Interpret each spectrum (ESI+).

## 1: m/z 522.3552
intense, above 50% of base peak | 381.3362 [C24H45O3+]
moderate, 15-50% | 62.0605 [C2H8NO+] 104.1070 [C5H14NO+] 184.0733 [C5H15NO4P+]
faint, below 15% | 55.0548 [C4H7+] 57.0704 [C4H9+] 67.0546 [C5H7+] 69.0702 [C5H9+] 81.0700 [C6H9+] 83.0857 [C6H11+] 86.0964 [C5H12N+] 95.0855 [C7H11+] 97.1012 [C7H13+] 98.9841 109.1013 [C8H13+] 111.1167 121.1012 123.1170 [C9H15+] 125.0001 155.0104 [C3H8O5P+] 307.2998 [C21H39O+] 350.3417 [C23H44NO+]
Interpretation: Ion formula C26H53NO7P+; adduct and structure open. Class: Glycerophospholipids. Estimated probability 1.00. Elutes at 7.3 min.

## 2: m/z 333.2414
intense, above 50% of base peak | 333.2409 [precursor]
moderate, 15-50% | 67.0546 [C5H7+] 69.0702 [C5H9+] 79.0545 [C6H7+] 81.0701 [C6H9+] 91.0542 [C7H7+] 93.0699 [C7H9+] 95.0856 [C7H11+] 105.0698 [C8H9+] 107.0856 [C8H11+] 109.1009 [C8H13+] 117.0698 [C9H9+] 119.0855 [C9H11+] 121.1011 [C9H13+] 131.0854 [C10H11+] 133.1012 [C10H13+] 135.1168 [C10H15+] 145.1012 [C11H13+] 149.0960 [C10H13O+] 159.1171 [C12H15+] 185.1323 [C14H17+] 301.2163 [C20H29O2+]
Interpretation: Ion formula C21H33O3+; adduct and structure open. Estimated probability 1.00. Elutes at 7.4 min.

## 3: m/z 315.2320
intense, above 50% of base peak | 315.2316 [precursor]
moderate, 15-50% | 117.0699 [C9H9+] 129.0697 [C10H9+] 131.0856 [C10H11+] 143.0856 [C11H11+] 145.1012 [C11H13+] 157.1012 [C12H13+] 159.1168 [C12H15+] 171.1169 [C13H15+] 185.1326 [C14H17+] 199.1483 [C15H19+] 241.1952 [C18H25+] 265.1952 [C20H25+] 283.2058 [C20H27O+]
faint, below 15% | 81.0701 [C6H9+] 91.0544 [C7H7+] 105.0700 [C8H9+] 185.0963 [C13H13O+] 187.1480 [C14H19+] 195.1168 199.1117 [C14H15O+] 213.1276 [C15H17O+]
Interpretation: Ion formula C21H31O2+; adduct and structure open. Estimated probability 1.00. Elutes at 7.5 min.

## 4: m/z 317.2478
intense, above 50% of base peak | 317.2474 [precursor]
moderate, 15-50% | 69.0703 [C5H9+] 81.0701 [C6H9+] 95.0856 [C7H11+] 105.0701 [C8H9+] 107.0856 [C8H11+] 119.0856 [C9H11+] 133.1013 [C10H13+] 147.1170 [C11H15+] 161.1327 [C12H17+] 177.1276 [C12H17O+]
faint, below 15% | 67.0546 [C5H7+] 93.0701 [C7H9+] 121.0649 [C8H9O+] 121.1013 [C9H13+] 131.0856 [C10H11+] 135.0805 [C9H11O+] 135.1168 [C10H15+] 145.1012 [C11H13+] 159.1172 [C12H15+] 163.1116 [C11H15O+] 289.2535 [C20H33O+]
Interpretation: Ion formula C21H33O2+; adduct and structure open. Estimated probability 0.99. Elutes at 7.8 min.

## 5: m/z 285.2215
intense, above 50% of base peak | 267.2111 [C20H27+] 285.2202 [precursor]
moderate, 15-50% | 57.0704 [C4H9+] 117.0700 [C9H9+] 129.0700 [C10H9+] 131.0856 [C10H11+] 141.0699 [C11H9+] 169.1011 [C13H13+] 171.1171 [C13H15+] 183.1170 [C14H15+] 197.1326 [C15H17+]
faint, below 15% | 67.0547 [C5H7+] 71.0860 [C5H11+] 95.0857 [C7H11+] 143.0855 [C11H11+] 145.1012 [C11H13+] 155.0854 [C12H11+] 157.1013 [C12H13+] 159.1172 [C12H15+] 173.1330 [C13H17+] 201.1642 [C15H21+] 225.1631 [C17H21+]
Interpretation: Ion formula C20H29O+; adduct and structure open. Estimated probability 1.00. Elutes at 7.8 min.

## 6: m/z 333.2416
intense, above 50% of base peak | 101.0598 [C5H9O2+] 147.1169 [C11H15+] 333.2404 [precursor]
moderate, 15-50% | 67.0546 [C5H7+] 69.0703 [C5H9+] 81.0701 [C6H9+] 91.0542 [C7H7+] 93.0700 [C7H9+] 95.0856 [C7H11+] 105.0700 [C8H9+] 107.0491 [C7H7O+] 119.0855 [C9H11+] 121.1013 [C9H13+] 123.0805 [C8H11O+] 129.0546 [C6H9O3+] 135.1169 [C10H15+] 151.0754 [C9H11O2+] 153.1275 [C10H17O+] 177.1274 [C12H17O+] 189.1637 [C14H21+] 221.1903 [C15H25O+] 315.2678
Interpretation: Ion formula C21H33O3+; adduct and structure open. Estimated probability 0.94. Elutes at 7.8 min.

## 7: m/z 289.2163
intense, above 50% of base peak | 289.2164 [precursor]
moderate, 15-50% | 81.0700 [C6H9+] 93.0698 [C7H9+] 95.0855 [C7H11+] 105.0698 [C8H9+] 107.0855 [C8H11+] 119.0854 [C9H11+] 121.0647 [C8H9O+] 121.1011 [C9H13+] 133.1010 [C10H13+] 135.0803 [C9H11O+] 147.1167 [C11H15+] 149.0961 [C10H13O+] 161.1325 [C12H17+] 177.1273 [C12H17O+] 261.2212 [C18H29O+]
faint, below 15% | 55.0547 [C4H7+] 69.0701 [C5H9+] 79.0544 [C6H7+] 131.0854 [C10H11+] 145.1011 [C11H13+] 163.1115 [C11H15O+]
Interpretation: Ion formula C19H29O2+; adduct and structure open. Estimated probability 1.00. Elutes at 7.1 min.

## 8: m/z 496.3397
intense, above 50% of base peak | 104.1069 [C5H14NO+] 184.0733 [C5H15NO4P+]
moderate, 15-50% | 86.0965 [C5H12N+]
faint, below 15% | 60.0813 [C3H10N+] 124.9999 [C2H6O4P+] 478.3297 [C24H49NO6P+] 496.3397 [precursor]
Interpretation: Lipid: LPC 16:0 (C24H50NO7P, [M+H]+). Elutes at 7.4 min.

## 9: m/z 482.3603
intense, above 50% of base peak | 104.1070 [C5H14NO+]
moderate, 15-50% | 184.0733 [C5H15NO4P+]
faint, below 15% | 60.0812 [C3H10N+] 86.0965 [C5H12N+] 124.9998 [C2H6O4P+] 341.3052 482.3619 [precursor]
Interpretation: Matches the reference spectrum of LPC O-16:0: C24H52NO6P, ion [M+H]+. The spectrum gives chain length, not branching or attachment site. Elutes at 7.1 min.

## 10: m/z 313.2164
intense, above 50% of base peak | 281.1899 [C20H25O+] 313.2162 [precursor]
moderate, 15-50% | 62.0605 95.0854 [C7H11+] 129.0698 [C10H9+] 143.0854 [C11H11+] 157.1012 [C12H13+] 169.1012 [C13H13+] 171.1167 [C13H15+] 183.1168 [C14H15+] 185.1325 [C14H17+] 197.1324 [C15H17+] 239.1794 [C18H23+] 263.1794 [C20H23+]
faint, below 15% | 69.0702 [C5H9+] 81.0701 [C6H9+] 117.0698 [C9H9+] 131.0856 [C10H11+] 145.1012 [C11H13+] 155.0855 [C12H11+] 199.1479 [C15H19+] 237.1641 [C18H21+]
Interpretation: Ion formula C21H29O2+; adduct and structure open. Estimated probability 1.00. Elutes at 7.2 min.

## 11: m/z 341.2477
intense, above 50% of base peak | 341.2476 [precursor]
moderate, 15-50% | 95.0856 [C7H11+] 117.0699 [C9H9+] 129.0699 [C10H9+] 131.0856 [C10H11+] 143.0856 [C11H11+] 145.1014 [C11H13+] 157.1013 [C12H13+] 171.1169 [C13H15+] 185.1325 [C14H17+] 199.1483 [C15H19+] 211.1482 [C16H19+] 309.2215 [C22H29O+]
faint, below 15% | 69.0703 [C5H9+] 81.0702 [C6H9+] 83.0858 [C6H11+] 91.0542 [C7H7+] 105.0698 [C8H9+] 159.1174 [C12H15+] 169.1015 [C13H13+] 183.1174 [C14H15+] 213.1639 [C16H21+]
Interpretation: Ion formula C23H33O2+; adduct and structure open. Estimated probability 1.00. Elutes at 7.7 min.

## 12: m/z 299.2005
intense, above 50% of base peak | 299.2009 [precursor]
moderate, 15-50% | 57.0704 [C4H9+] 71.0858 [C5H11+] 81.0700 [C6H9+] 85.1013 [C6H13+] 95.0855 [C7H11+] 187.1483 [C14H19+] 281.1902 [C20H25O+]
faint, below 15% | 57.0340 [C3H5O+] 67.0546 [C5H7+] 69.0701 [C5H9+] 109.1012 [C8H13+] 117.0698 [C9H9+] 129.0698 [C10H9+] 131.0854 [C10H11+] 143.0854 [C11H11+] 145.1012 [C11H13+] 157.1013 [C12H13+] 169.1012 [C13H13+] 171.1167 [C13H15+] 185.1324 [C14H17+] 263.1797 [C20H23+]
Interpretation: Ion formula C20H27O2+; adduct and structure open. Estimated probability 1.00. Elutes at 7.4 min.

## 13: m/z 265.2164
intense, above 50% of base peak | 69.0703 [C5H9+] 81.0701 [C6H9+] 83.0857 [C6H11+] 95.0856 [C7H11+] 97.1012 [C7H13+] 109.1012 [C8H13+] 113.0598 [C6H9O2+] 121.1012 [C9H13+] 135.1169 [C10H15+] 247.2423
moderate, 15-50% | 55.0548 [C4H7+] 57.0704 [C4H9+] 67.0547 [C5H7+] 79.0545 [C6H7+] 93.0699 [C7H9+] 97.0648 [C6H9O+] 107.0856 [C8H11+] 111.0805 [C7H11O+] 111.1169 [C8H15+] 123.1170 [C9H15+] 149.1327 [C11H17+] 265.2173 [precursor]
Interpretation: Ion formula C17H29O2+; adduct and structure open. Estimated probability 1.00. Elutes at 8.0 min.

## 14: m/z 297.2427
intense, above 50% of base peak | 57.0704 [C4H9+] 121.1012 [C9H13+] 127.1118 [C8H15O+] 169.1224 [C10H17O2+] 265.2164 [C17H29O2+]
moderate, 15-50% | 67.0546 [C5H7+] 69.0703 [C5H9+] 79.0545 [C6H7+] 81.0701 [C6H9+] 93.0699 [C7H9+] 95.0856 [C7H11+] 107.0857 [C8H11+] 109.1013 [C8H13+] 135.1168 [C10H15+] 139.1118 [C9H15O+] 155.1432 [C10H19O+] 237.2214 [C16H29O+] 247.2059 [C17H27O+]
faint, below 15% | 55.0184 [C3H3O+] 83.0857 [C6H11+] 97.1013 [C7H13+] 123.1168 [C9H15+]
Interpretation: Ion formula C18H33O3+; adduct and structure open. Estimated probability 1.00. Elutes at 7.5 min.

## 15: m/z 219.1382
intense, above 50% of base peak | 145.1012 [C11H13+] 187.1118 [C13H15O+]
moderate, 15-50% | 67.0546 [C5H7+] 79.0544 [C6H7+] 81.0701 [C6H9+] 91.0542 [C7H7+] 93.0698 [C7H9+] 105.0699 [C8H9+] 107.0855 [C8H11+] 117.0699 [C9H9+] 121.1012 [C9H13+] 131.0858 [C10H11+] 135.1169 [C10H15+] 141.0698 [C11H9+] 143.0860 [C11H11+] 159.1170 [C12H15+] 169.1013 [C13H13+] 219.1384 [precursor]
faint, below 15% | 95.0856 [C7H11+] 109.1012 [C8H13+] 137.1327 [C10H17+] 149.1330 [C11H17+]
Interpretation: Ion formula C14H19O2+; adduct and structure open. Estimated probability 1.00. Elutes at 7.6 min.

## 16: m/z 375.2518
intense, above 50% of base peak | 375.2508 [precursor]
moderate, 15-50% | 151.1117 [C10H15O+]
faint, below 15% | 67.0546 [C5H7+] 69.0702 [C5H9+] 79.0544 [C6H7+] 81.0700 [C6H9+] 91.0542 [C7H7+] 93.0699 [C7H9+] 95.0855 [C7H11+] 97.0648 [C6H9O+] 105.0699 [C8H9+] 107.0855 [C8H11+] 117.0698 [C9H9+] 119.0856 [C9H11+] 121.1012 [C9H13+] 131.0857 [C10H11+] 133.1012 [C10H13+] 137.0959 [C9H13O+] 145.1012 [C11H13+] 231.1375 [C15H19O2+] 325.2158 [C22H29O2+] 343.2268 [C22H31O3+]
Interpretation: Best ion formula, uncertain: C23H35O4+. Estimated probability 0.85. Elutes at 7.1 min.

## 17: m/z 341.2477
intense, above 50% of base peak | 341.2472 [precursor]
moderate, 15-50% | 81.0700 [C6H9+] 117.0698 [C9H9+] 129.0698 [C10H9+] 131.0854 [C10H11+] 143.0854 [C11H11+] 145.1011 [C11H13+] 157.1012 [C12H13+] 159.1167 [C12H15+] 171.1167 [C13H15+] 185.1324 [C14H17+] 199.1479 [C15H19+] 309.2211 [C22H29O+]
faint, below 15% | 67.0545 [C5H7+] 91.0542 [C7H7+] 93.0699 [C7H9+] 95.0855 [C7H11+] 105.0699 [C8H9+] 119.0854 [C9H11+] 133.1012 [C10H13+] 169.1010 [C13H13+] 213.1635 [C16H21+]
Interpretation: Ion formula C23H33O2+; adduct and structure open. Estimated probability 1.00. Elutes at 7.1 min.

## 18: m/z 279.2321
intense, above 50% of base peak | 57.0704 [C4H9+] 67.0546 [C5H7+] 71.0858 [C5H11+] 81.0701 [C6H9+] 95.0856 [C7H11+] 141.1274 [C9H17O+] 279.2319 [precursor]
moderate, 15-50% | 69.0702 [C5H9+] 79.0545 [C6H7+] 83.0857 [C6H11+] 93.0700 [C7H9+] 107.0856 [C8H11+] 109.1013 [C8H13+] 121.1012 [C9H13+] 123.1168 [C9H15+] 135.1168 [C10H15+] 183.1379 [C11H19O2+] 261.2213 [C18H29O+]
faint, below 15% | 55.0547 [C4H7+] 123.0805 [C8H11O+] 127.1117 [C8H15O+] 153.1274 [C10H17O+]
Interpretation: Ion formula C18H31O2+; adduct and structure open. Estimated probability 1.00. Elutes at 7.9 min.

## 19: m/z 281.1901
intense, above 50% of base peak | 281.1893 [precursor]
moderate, 15-50% | 197.1324 [C15H17+] 209.1324 [C16H17+] 263.1792 [C20H23+]
faint, below 15% | 57.0340 [C3H5O+] 67.0545 [C5H7+] 81.0700 [C6H9+] 95.0855 [C7H11+] 99.0805 [C6H11O+] 119.0854 [C9H11+] 129.0698 [C10H9+] 141.0698 [C11H9+] 155.0855 [C12H11+] 167.0856 [C13H11+] 169.1012 [C13H13+] 181.1010 [C14H13+] 183.1167 [C14H15+] 193.1010 [C15H13+] 195.1169 [C15H15+] 207.1167 [C16H15+] 221.1327 [C17H17+] 223.1480 [C17H19+]
Interpretation: Ion formula C20H25O+; adduct and structure open. Estimated probability 0.99. Elutes at 7.1 min.

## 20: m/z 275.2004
intense, above 50% of base peak | 275.2006 [precursor]
moderate, 15-50% | 81.0700 [C6H9+] 91.0542 [C7H7+] 93.0699 [C7H9+] 105.0699 [C8H9+] 119.0855 [C9H11+] 131.0855 [C10H11+] 133.1011 [C10H13+] 147.1168 [C11H15+] 159.1168 [C12H15+] 219.1744 [C15H23O+]
faint, below 15% | 55.0547 [C4H7+] 57.0340 [C3H5O+] 67.0545 [C5H7+] 79.0545 [C6H7+] 95.0855 [C7H11+] 107.0855 [C8H11+] 117.0699 [C9H9+] 121.1011 [C9H13+] 145.1012 [C11H13+] 149.0961 [C10H13O+] 257.1902 [C18H25O+]
Interpretation: Ion formula C18H27O2+; adduct and structure open. Estimated probability 1.00. Elutes at 7.2 min.

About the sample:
Source given for the study: environmental samples
Instrument: Q Exactive
Preparation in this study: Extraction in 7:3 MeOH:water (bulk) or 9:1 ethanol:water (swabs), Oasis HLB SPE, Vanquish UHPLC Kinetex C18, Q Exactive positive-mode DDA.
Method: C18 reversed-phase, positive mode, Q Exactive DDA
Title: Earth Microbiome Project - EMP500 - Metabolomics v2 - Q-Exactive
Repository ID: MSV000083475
